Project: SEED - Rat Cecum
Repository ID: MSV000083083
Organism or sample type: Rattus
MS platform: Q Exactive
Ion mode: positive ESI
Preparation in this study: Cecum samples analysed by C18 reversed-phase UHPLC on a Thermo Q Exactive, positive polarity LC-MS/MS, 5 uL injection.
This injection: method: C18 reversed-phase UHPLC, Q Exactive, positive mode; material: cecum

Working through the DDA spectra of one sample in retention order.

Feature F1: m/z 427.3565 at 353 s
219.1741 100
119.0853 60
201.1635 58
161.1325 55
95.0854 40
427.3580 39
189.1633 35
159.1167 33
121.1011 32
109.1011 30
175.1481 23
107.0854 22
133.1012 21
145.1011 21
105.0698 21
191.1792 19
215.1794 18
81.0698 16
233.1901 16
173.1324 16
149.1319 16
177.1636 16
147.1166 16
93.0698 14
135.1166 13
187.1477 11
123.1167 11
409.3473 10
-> Composition C29H47O2+; not identified further. Likely class: Prenol lipids.
Peak assignments: 427.3580 = precursor | 409.3473 = C29H45O+ | 233.1901 = C16H25O+ | 219.1741 = C15H23O+ | 215.1794 = C16H23+ | 201.1635 = C15H21+ | 191.1792 = C14H23+ | 189.1633 = C14H21+ | 187.1477 = C14H19+ | 177.1636 = C13H21+ | 175.1481 = C13H19+ | 173.1324 = C13H17+ | 161.1325 = C12H17+ | 159.1167 = C12H15+ | 149.1319 = C11H17+ | 147.1166 = C11H15+ | 145.1011 = C11H13+ | 135.1166 = C10H15+ | 133.1012 = C10H13+ | 123.1167 = C9H15+ | 121.1011 = C9H13+ | 119.0853 = C9H11+ | 109.1011 = C8H13+ | 107.0854 = C8H11+ | 105.0698 = C8H9+ | 95.0854 = C7H11+ | 93.0698 = C7H9+ | 81.0698 = C6H9+

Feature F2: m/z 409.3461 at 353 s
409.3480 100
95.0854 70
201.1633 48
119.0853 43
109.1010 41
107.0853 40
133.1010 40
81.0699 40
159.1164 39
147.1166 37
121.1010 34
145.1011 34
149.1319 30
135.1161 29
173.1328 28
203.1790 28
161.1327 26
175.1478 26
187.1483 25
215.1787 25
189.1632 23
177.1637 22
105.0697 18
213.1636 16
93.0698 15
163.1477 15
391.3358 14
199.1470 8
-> Composition C29H45O+; not identified further.
Peak assignments: 409.3480 = precursor | 391.3358 = C29H43+ | 215.1787 = C16H23+ | 213.1636 = C16H21+ | 203.1790 = C15H23+ | 201.1633 = C15H21+ | 199.1470 = C15H19+ | 189.1632 = C14H21+ | 187.1483 = C14H19+ | 177.1637 = C13H21+ | 175.1478 = C13H19+ | 173.1328 = C13H17+ | 163.1477 = C12H19+ | 161.1327 = C12H17+ | 159.1164 = C12H15+ | 149.1319 = C11H17+ | 147.1166 = C11H15+ | 145.1011 = C11H13+ | 135.1161 = C10H15+ | 133.1010 = C10H13+ | 121.1010 = C9H13+ | 119.0853 = C9H11+ | 109.1010 = C8H13+ | 107.0853 = C8H11+ | 105.0697 = C8H9+ | 95.0854 = C7H11+ | 93.0698 = C7H9+ | 81.0699 = C6H9+

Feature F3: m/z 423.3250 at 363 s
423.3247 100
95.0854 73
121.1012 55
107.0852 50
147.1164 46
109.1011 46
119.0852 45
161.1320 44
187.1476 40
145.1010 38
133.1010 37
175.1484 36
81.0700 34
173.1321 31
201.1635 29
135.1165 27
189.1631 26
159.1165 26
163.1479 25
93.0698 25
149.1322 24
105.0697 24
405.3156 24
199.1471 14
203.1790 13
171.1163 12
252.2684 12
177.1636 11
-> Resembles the [M+H-H2O]+ spectrum of Ursolic acid (CC1CCC2(C(=O)O)CCC3(C)C(=CCC4C5(C)CCC(O)C(C)(C)C5CCC43C)C2C1C, m/z 439.3571); the precursor differs by -CH4. 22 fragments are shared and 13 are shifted. That gives C29H43O2+. The formula is firmer than the structure.
Peak assignments: 423.3247 = precursor | 203.1790 = C15H23+ | 201.1635 = C15H21+ | 199.1471 = C15H19+ | 189.1631 = C14H21+ | 187.1476 = C14H19+ | 177.1636 = C13H21+ | 175.1484 = C13H19+ | 173.1321 = C13H17+ | 171.1163 = C13H15+ | 163.1479 = C12H19+ | 161.1320 = C12H17+ | 159.1165 = C12H15+ | 149.1322 = C11H17+ | 147.1164 = C11H15+ | 145.1010 = C11H13+ | 135.1165 = C10H15+ | 133.1010 = C10H13+ | 121.1012 = C9H13+ | 119.0852 = C9H11+ | 109.1011 = C8H13+ | 107.0852 = C8H11+ | 105.0697 = C8H9+ | 95.0854 = C7H11+ | 93.0698 = C7H9+ | 81.0700 = C6H9+

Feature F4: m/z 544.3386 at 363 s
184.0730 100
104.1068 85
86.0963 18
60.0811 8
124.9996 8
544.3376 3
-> [M+H]+ of LPC 20:4, C28H50NO7P (rule-based lipid annotation).
Peak assignments: 544.3376 = precursor | 184.0730 = C5H15NO4P+ | 124.9996 = C2H6O4P+ | 104.1068 = C5H14NO+ | 86.0963 = C5H12N+ | 60.0811 = C3H10N+

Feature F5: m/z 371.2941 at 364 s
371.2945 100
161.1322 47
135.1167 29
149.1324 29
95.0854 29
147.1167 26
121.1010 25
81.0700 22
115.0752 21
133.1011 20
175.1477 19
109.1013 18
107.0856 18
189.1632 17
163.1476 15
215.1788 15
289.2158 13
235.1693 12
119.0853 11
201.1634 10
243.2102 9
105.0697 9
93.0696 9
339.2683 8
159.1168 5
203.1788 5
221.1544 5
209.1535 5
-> Composition C25H39O2+; not identified further. Likely class: Steroids and steroid derivatives.
Peak assignments: 371.2945 = precursor | 339.2683 = C24H35O+ | 289.2158 = C19H29O2+ | 243.2102 = C18H27+ | 235.1693 = C15H23O2+ | 215.1788 = C16H23+ | 209.1535 = C13H21O2+ | 203.1788 = C15H23+ | 201.1634 = C15H21+ | 189.1632 = C14H21+ | 175.1477 = C13H19+ | 163.1476 = C12H19+ | 161.1322 = C12H17+ | 159.1168 = C12H15+ | 149.1324 = C11H17+ | 147.1167 = C11H15+ | 135.1167 = C10H15+ | 133.1011 = C10H13+ | 121.1010 = C9H13+ | 119.0853 = C9H11+ | 115.0752 = C6H11O2+ | 109.1013 = C8H13+ | 107.0856 = C8H11+ | 105.0697 = C8H9+ | 95.0854 = C7H11+ | 93.0696 = C7H9+ | 81.0700 = C6H9+

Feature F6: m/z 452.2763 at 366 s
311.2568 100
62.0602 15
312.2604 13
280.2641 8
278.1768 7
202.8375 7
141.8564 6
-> [M+H]+ of LPE 16:1, C21H42NO7P (rule-based lipid annotation).
Peak assignments: 311.2568 = C19H35O3+ | 62.0602 = C2H8NO+

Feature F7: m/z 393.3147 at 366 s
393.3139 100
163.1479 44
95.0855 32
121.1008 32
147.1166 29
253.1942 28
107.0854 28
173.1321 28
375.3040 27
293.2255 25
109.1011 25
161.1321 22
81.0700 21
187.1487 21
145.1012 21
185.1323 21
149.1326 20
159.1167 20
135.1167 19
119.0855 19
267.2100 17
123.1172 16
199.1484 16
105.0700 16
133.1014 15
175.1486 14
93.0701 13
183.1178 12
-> Composition C28H41O+; not identified further.
Peak assignments: 393.3139 = precursor | 375.3040 = C28H39+ | 293.2255 = C22H29+ | 267.2100 = C20H27+ | 253.1942 = C19H25+ | 199.1484 = C15H19+ | 187.1487 = C14H19+ | 185.1323 = C14H17+ | 175.1486 = C13H19+ | 173.1321 = C13H17+ | 163.1479 = C12H19+ | 161.1321 = C12H17+ | 159.1167 = C12H15+ | 149.1326 = C11H17+ | 147.1166 = C11H15+ | 145.1012 = C11H13+ | 135.1167 = C10H15+ | 133.1014 = C10H13+ | 123.1172 = C9H15+ | 121.1008 = C9H13+ | 119.0855 = C9H11+ | 109.1011 = C8H13+ | 107.0854 = C8H11+ | 105.0700 = C8H9+ | 95.0855 = C7H11+ | 93.0701 = C7H9+ | 81.0700 = C6H9+

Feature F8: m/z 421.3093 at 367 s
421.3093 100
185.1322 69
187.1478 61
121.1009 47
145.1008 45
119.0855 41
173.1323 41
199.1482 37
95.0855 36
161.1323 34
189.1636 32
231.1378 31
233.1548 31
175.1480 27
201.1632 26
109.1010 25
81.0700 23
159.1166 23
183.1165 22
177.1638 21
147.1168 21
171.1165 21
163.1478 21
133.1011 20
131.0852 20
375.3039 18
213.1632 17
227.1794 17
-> Composition C29H41O2+; not identified further.
Peak assignments: 421.3093 = precursor | 375.3039 = C28H39+ | 231.1378 = C15H19O2+ | 227.1794 = C17H23+ | 213.1632 = C16H21+ | 201.1632 = C15H21+ | 199.1482 = C15H19+ | 189.1636 = C14H21+ | 187.1478 = C14H19+ | 185.1322 = C14H17+ | 183.1165 = C14H15+ | 177.1638 = C13H21+ | 175.1480 = C13H19+ | 173.1323 = C13H17+ | 171.1165 = C13H15+ | 163.1478 = C12H19+ | 161.1323 = C12H17+ | 159.1166 = C12H15+ | 147.1168 = C11H15+ | 145.1008 = C11H13+ | 133.1011 = C10H13+ | 131.0852 = C10H11+ | 121.1009 = C9H13+ | 119.0855 = C9H11+ | 109.1010 = C8H13+ | 95.0855 = C7H11+ | 81.0700 = C6H9+

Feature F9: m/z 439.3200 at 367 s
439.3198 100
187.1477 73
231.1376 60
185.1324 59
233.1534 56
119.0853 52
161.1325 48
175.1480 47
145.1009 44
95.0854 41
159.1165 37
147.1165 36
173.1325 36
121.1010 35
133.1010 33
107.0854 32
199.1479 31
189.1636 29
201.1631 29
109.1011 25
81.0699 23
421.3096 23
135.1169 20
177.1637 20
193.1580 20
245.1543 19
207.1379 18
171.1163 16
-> Level 3: related to the [M+H]+ ion of 3-Hydroxy-11-ursen-28,13-olide, CC1CCC23CCC4(C)C5(C)CCC6C(C)(C)C(O)CCC6(C)C5C=CC4(OC2=O)C3C1C, with -CH4 (-16.0313 Da). (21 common, 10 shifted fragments) Formula C29H42O3, [M+H]+. The formula is firmer than the structure.
Peak assignments: 439.3198 = precursor | 421.3096 = C29H41O2+ | 231.1376 = C15H19O2+ | 201.1631 = C15H21+ | 199.1479 = C15H19+ | 189.1636 = C14H21+ | 187.1477 = C14H19+ | 185.1324 = C14H17+ | 177.1637 = C13H21+ | 175.1480 = C13H19+ | 173.1325 = C13H17+ | 171.1163 = C13H15+ | 161.1325 = C12H17+ | 159.1165 = C12H15+ | 147.1165 = C11H15+ | 145.1009 = C11H13+ | 135.1169 = C10H15+ | 133.1010 = C10H13+ | 121.1010 = C9H13+ | 119.0853 = C9H11+ | 109.1011 = C8H13+ | 107.0854 = C8H11+ | 95.0854 = C7H11+ | 81.0699 = C6H9+

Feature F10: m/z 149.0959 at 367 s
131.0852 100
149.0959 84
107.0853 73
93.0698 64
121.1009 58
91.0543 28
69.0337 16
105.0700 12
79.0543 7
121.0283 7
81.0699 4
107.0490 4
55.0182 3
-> Composition C10H13O+; not identified further.
Peak assignments: 149.0959 = precursor | 131.0852 = C10H11+ | 121.1009 = C9H13+ | 107.0853 = C8H11+ | 105.0700 = C8H9+ | 93.0698 = C7H9+ | 91.0543 = C7H7+ | 81.0699 = C6H9+ | 79.0543 = C6H7+ | 69.0337 = C4H5O+

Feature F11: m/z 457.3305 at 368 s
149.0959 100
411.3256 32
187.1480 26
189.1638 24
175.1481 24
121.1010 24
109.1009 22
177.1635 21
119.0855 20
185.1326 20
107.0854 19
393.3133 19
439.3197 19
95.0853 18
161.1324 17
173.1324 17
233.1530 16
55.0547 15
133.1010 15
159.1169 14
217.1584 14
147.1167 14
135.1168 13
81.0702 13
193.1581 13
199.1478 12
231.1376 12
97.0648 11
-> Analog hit: Betulonic acid | C=C(C)C1CCC2(C(=O)O)CCC3(C)C(CCC4C5(C)CCC(=O)C(C)(C)C5CCC43C)C12 | [M+H]+ | delta +1.9793 | +O -CH2. 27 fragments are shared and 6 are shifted. So [M+H]+ of C29H44O4. The scaffold is a hypothesis.
Peak assignments: 439.3197 = C29H43O3+ | 411.3256 = C28H43O2+ | 393.3133 = C28H41O+ | 233.1530 = C15H21O2+ | 217.1584 = C15H21O+ | 193.1581 = C13H21O+ | 189.1638 = C14H21+ | 187.1480 = C14H19+ | 185.1326 = C14H17+ | 177.1635 = C13H21+ | 175.1481 = C13H19+ | 173.1324 = C13H17+ | 161.1324 = C12H17+ | 159.1169 = C12H15+ | 149.0959 = C10H13O+ | 147.1167 = C11H15+ | 135.1168 = C10H15+ | 133.1010 = C10H13+ | 121.1010 = C9H13+ | 119.0855 = C9H11+ | 109.1009 = C8H13+ | 107.0854 = C8H11+ | 97.0648 = C6H9O+ | 95.0853 = C7H11+ | 81.0702 = C6H9+

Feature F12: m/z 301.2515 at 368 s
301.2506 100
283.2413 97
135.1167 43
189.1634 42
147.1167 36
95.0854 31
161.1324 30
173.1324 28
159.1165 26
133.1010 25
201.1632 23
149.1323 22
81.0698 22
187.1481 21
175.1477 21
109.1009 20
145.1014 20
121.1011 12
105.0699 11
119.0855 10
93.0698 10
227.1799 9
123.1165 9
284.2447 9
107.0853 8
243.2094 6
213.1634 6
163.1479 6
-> Composition C21H33O+; not identified further. Likely class: Steroids and steroid derivatives.
Peak assignments: 301.2506 = precursor | 283.2413 = C21H31+ | 243.2094 = C18H27+ | 227.1799 = C17H23+ | 213.1634 = C16H21+ | 201.1632 = C15H21+ | 189.1634 = C14H21+ | 187.1481 = C14H19+ | 175.1477 = C13H19+ | 173.1324 = C13H17+ | 163.1479 = C12H19+ | 161.1324 = C12H17+ | 159.1165 = C12H15+ | 149.1323 = C11H17+ | 147.1167 = C11H15+ | 145.1014 = C11H13+ | 135.1167 = C10H15+ | 133.1010 = C10H13+ | 123.1165 = C9H15+ | 121.1011 = C9H13+ | 119.0855 = C9H11+ | 109.1009 = C8H13+ | 107.0853 = C8H11+ | 105.0699 = C8H9+ | 95.0854 = C7H11+ | 93.0698 = C7H9+ | 81.0698 = C6H9+

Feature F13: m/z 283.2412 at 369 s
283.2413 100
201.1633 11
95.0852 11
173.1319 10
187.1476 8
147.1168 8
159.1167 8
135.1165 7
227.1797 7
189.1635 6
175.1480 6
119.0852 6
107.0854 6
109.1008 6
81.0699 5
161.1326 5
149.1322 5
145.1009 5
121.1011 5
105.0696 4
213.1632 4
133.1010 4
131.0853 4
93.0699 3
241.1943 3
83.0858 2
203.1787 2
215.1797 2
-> Composition C21H31+; not identified further.
Peak assignments: 283.2413 = precursor | 241.1943 = C18H25+ | 227.1797 = C17H23+ | 215.1797 = C16H23+ | 213.1632 = C16H21+ | 203.1787 = C15H23+ | 201.1633 = C15H21+ | 189.1635 = C14H21+ | 187.1476 = C14H19+ | 175.1480 = C13H19+ | 173.1319 = C13H17+ | 161.1326 = C12H17+ | 159.1167 = C12H15+ | 149.1322 = C11H17+ | 147.1168 = C11H15+ | 145.1009 = C11H13+ | 135.1165 = C10H15+ | 133.1010 = C10H13+ | 131.0853 = C10H11+ | 121.1011 = C9H13+ | 119.0852 = C9H11+ | 109.1008 = C8H13+ | 107.0854 = C8H11+ | 105.0696 = C8H9+ | 95.0852 = C7H11+ | 93.0699 = C7H9+ | 83.0858 = C6H11+ | 81.0699 = C6H9+
Structure candidates for C21H34O2 [M+H-2H2O]+, most likely first: 0.16 C=CC1CCC2C3C(O)CC4CC(O)CCC4(C)C3CCC12C | 0.09 C=CC1CCC2C3CCC4CC(O)CCC4(C)C3CC(O)C12C | 0.75 something else

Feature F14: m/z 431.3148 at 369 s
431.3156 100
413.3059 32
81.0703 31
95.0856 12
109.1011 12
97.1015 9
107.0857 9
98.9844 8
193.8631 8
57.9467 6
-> Composition C27H43O4+; not identified further.
Peak assignments: 431.3156 = precursor | 413.3059 = C27H41O3+ | 109.1011 = C8H13+ | 107.0857 = C8H11+ | 97.1015 = C7H13+ | 95.0856 = C7H11+ | 81.0703 = C6H9+
Structure candidates for C27H42O4 [M+H]+, most likely first: 0.35 3beta-hydroxycholest-5-en-7-one-26-oate, CC(CCCC(C)C1CCC2C3C(=O)C=C4CC(O)CCC4(C)C3CCC12C)C(=O)O | 0.06 Hecogenin, CC1CCC2(OC1)OC1CC3C4CCC5CC(O)CCC5(C)C4CC(=O)C3(C)C1C2C | 0.05 CC1COC(C(C)C2CCC3C4CCC5C(=O)C(O)CCC5(C)C4CCC23C)C(=O)C1 | 0.04 CCCCCCCCCCCC1=C(O)C(=O)C2=C(OC(C)(C)C3CCC(C)CC23)C1=O | 0.04 Homaxisterol C1, CC(C)CC=CC(C)C1CCC2C3=CC(=O)C4(O)CC(O)CCC4(C)C3(O)CCC21C | 0.46 something else

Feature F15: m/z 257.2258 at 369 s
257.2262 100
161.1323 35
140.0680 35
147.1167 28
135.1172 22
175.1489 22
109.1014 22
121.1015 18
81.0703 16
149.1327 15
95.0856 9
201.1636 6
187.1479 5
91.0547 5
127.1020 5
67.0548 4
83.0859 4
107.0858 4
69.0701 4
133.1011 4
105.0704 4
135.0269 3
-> Composition C19H29+; not identified further.
Peak assignments: 257.2262 = precursor | 201.1636 = C15H21+ | 187.1479 = C14H19+ | 161.1323 = C12H17+ | 149.1327 = C11H17+ | 147.1167 = C11H15+ | 135.1172 = C10H15+ | 133.1011 = C10H13+ | 121.1015 = C9H13+ | 109.1014 = C8H13+ | 107.0858 = C8H11+ | 105.0704 = C8H9+ | 95.0856 = C7H11+ | 91.0547 = C7H7+ | 83.0859 = C6H11+ | 81.0703 = C6H9+ | 69.0701 = C5H9+ | 67.0548 = C5H7+
Structure candidates, most likely first: 0.08 Androstane-3,17-diol, CC12CCC3C(CCC4CC(O)CCC43C)C1CCC2O as [M+H-2H2O]+ | 0.08 CC12CCCC1C1CC=C3CC(O)CCC3(C)C1CC2 as [M+H-H2O]+ | 0.08 CC12CCCC=C1CCC1C2CCC2(C)C(O)CCC12 as [M+H-H2O]+ | 0.76 something else

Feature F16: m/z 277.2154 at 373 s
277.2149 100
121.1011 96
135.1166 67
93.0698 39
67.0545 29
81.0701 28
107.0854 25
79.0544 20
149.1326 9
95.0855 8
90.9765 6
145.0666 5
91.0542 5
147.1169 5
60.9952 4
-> Composition C18H29O2+; not identified further. Likely class: Fatty Acyls.
Peak assignments: 277.2149 = precursor | 149.1326 = C11H17+ | 147.1169 = C11H15+ | 135.1166 = C10H15+ | 121.1011 = C9H13+ | 107.0854 = C8H11+ | 95.0855 = C7H11+ | 93.0698 = C7H9+ | 91.0542 = C7H7+ | 81.0701 = C6H9+ | 79.0544 = C6H7+ | 67.0545 = C5H7+

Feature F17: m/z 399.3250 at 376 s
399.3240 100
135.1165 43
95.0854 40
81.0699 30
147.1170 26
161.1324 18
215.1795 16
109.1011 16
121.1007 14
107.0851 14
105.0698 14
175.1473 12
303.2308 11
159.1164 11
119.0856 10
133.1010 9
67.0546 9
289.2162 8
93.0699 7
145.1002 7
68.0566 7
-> Composition C27H43O2+; not identified further. Likely class: Steroids and steroid derivatives.
Peak assignments: 399.3240 = precursor | 303.2308 = C20H31O2+ | 289.2162 = C19H29O2+ | 215.1795 = C16H23+ | 175.1473 = C13H19+ | 161.1324 = C12H17+ | 159.1164 = C12H15+ | 147.1170 = C11H15+ | 145.1002 = C11H13+ | 135.1165 = C10H15+ | 133.1010 = C10H13+ | 121.1007 = C9H13+ | 119.0856 = C9H11+ | 109.1011 = C8H13+ | 107.0851 = C8H11+ | 105.0698 = C8H9+ | 95.0854 = C7H11+ | 93.0699 = C7H9+ | 81.0699 = C6H9+ | 67.0546 = C5H7+

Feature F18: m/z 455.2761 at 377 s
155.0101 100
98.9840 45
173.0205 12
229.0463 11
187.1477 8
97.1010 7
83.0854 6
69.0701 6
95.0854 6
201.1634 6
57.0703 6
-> Composition C21H44O8P+; not identified further. Likely class: Glycerophospholipids.
Peak assignments: 229.0463 = C6H14O7P+ | 201.1634 = C15H21+ | 187.1477 = C14H19+ | 173.0205 = C3H10O6P+ | 155.0101 = C3H8O5P+ | 98.9840 = H4O4P+ | 97.1010 = C7H13+ | 95.0854 = C7H11+ | 83.0854 = C6H11+ | 69.0701 = C5H9+ | 57.0703 = C4H9+

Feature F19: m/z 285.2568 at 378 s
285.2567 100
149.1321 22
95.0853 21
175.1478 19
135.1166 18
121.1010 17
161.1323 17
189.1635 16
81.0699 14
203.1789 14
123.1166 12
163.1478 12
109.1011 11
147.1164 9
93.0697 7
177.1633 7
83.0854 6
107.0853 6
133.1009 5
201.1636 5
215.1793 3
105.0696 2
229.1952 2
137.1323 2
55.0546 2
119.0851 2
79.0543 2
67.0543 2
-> Composition C21H33+; not identified further. Likely class: Steroids and steroid derivatives.
Peak assignments: 285.2567 = precursor | 229.1952 = C17H25+ | 215.1793 = C16H23+ | 203.1789 = C15H23+ | 201.1636 = C15H21+ | 189.1635 = C14H21+ | 177.1633 = C13H21+ | 175.1478 = C13H19+ | 163.1478 = C12H19+ | 161.1323 = C12H17+ | 149.1321 = C11H17+ | 147.1164 = C11H15+ | 137.1323 = C10H17+ | 135.1166 = C10H15+ | 133.1009 = C10H13+ | 123.1166 = C9H15+ | 121.1010 = C9H13+ | 119.0851 = C9H11+ | 109.1011 = C8H13+ | 107.0853 = C8H11+ | 105.0696 = C8H9+ | 95.0853 = C7H11+ | 93.0697 = C7H9+ | 83.0854 = C6H11+ | 81.0699 = C6H9+ | 79.0543 = C6H7+ | 67.0543 = C5H7+ | 55.0546 = C4H7+
Structure candidates, most likely first: 0.46 pregnanediol, CC(O)C1CCC2C3CCC4CC(O)CCC4(C)C3CCC12C as [M+H-2H2O]+ | 0.04 5alpha-pregnene-3beta-ol, C=CC1CCC2C3CCC4CC(O)CCC4(C)C3CCC12C as [M+H-H2O]+ | 0.50 something else

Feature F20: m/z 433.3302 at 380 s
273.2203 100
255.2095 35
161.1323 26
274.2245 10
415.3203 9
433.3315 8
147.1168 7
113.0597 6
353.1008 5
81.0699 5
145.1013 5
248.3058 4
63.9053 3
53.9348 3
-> Composition C27H45O4+; not identified further.
Peak assignments: 433.3315 = precursor | 415.3203 = C27H43O3+ | 273.2203 = C19H29O+ | 255.2095 = C19H27+ | 161.1323 = C12H17+ | 147.1168 = C11H15+ | 145.1013 = C11H13+ | 113.0597 = C6H9O2+ | 81.0699 = C6H9+

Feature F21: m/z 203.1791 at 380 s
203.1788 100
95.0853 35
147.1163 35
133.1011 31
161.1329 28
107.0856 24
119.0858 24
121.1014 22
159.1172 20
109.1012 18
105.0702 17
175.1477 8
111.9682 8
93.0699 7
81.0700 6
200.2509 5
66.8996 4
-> Composition C15H23+; not identified further.
Peak assignments: 203.1788 = precursor | 175.1477 = C13H19+ | 161.1329 = C12H17+ | 159.1172 = C12H15+ | 147.1163 = C11H15+ | 133.1011 = C10H13+ | 121.1014 = C9H13+ | 119.0858 = C9H11+ | 109.1012 = C8H13+ | 107.0856 = C8H11+ | 105.0702 = C8H9+ | 95.0853 = C7H11+ | 93.0699 = C7H9+ | 81.0700 = C6H9+

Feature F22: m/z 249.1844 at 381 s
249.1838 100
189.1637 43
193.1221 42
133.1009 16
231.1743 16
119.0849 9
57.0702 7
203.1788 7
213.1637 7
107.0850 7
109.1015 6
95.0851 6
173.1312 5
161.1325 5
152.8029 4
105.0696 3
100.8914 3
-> Composition C16H25O2+; not identified further.
Peak assignments: 249.1838 = precursor | 231.1743 = C16H23O+ | 213.1637 = C16H21+ | 203.1788 = C15H23+ | 193.1221 = C12H17O2+ | 189.1637 = C14H21+ | 173.1312 = C13H17+ | 161.1325 = C12H17+ | 133.1009 = C10H13+ | 119.0849 = C9H11+ | 109.1015 = C8H13+ | 107.0850 = C8H11+ | 105.0696 = C8H9+ | 95.0851 = C7H11+ | 57.0702 = C4H9+
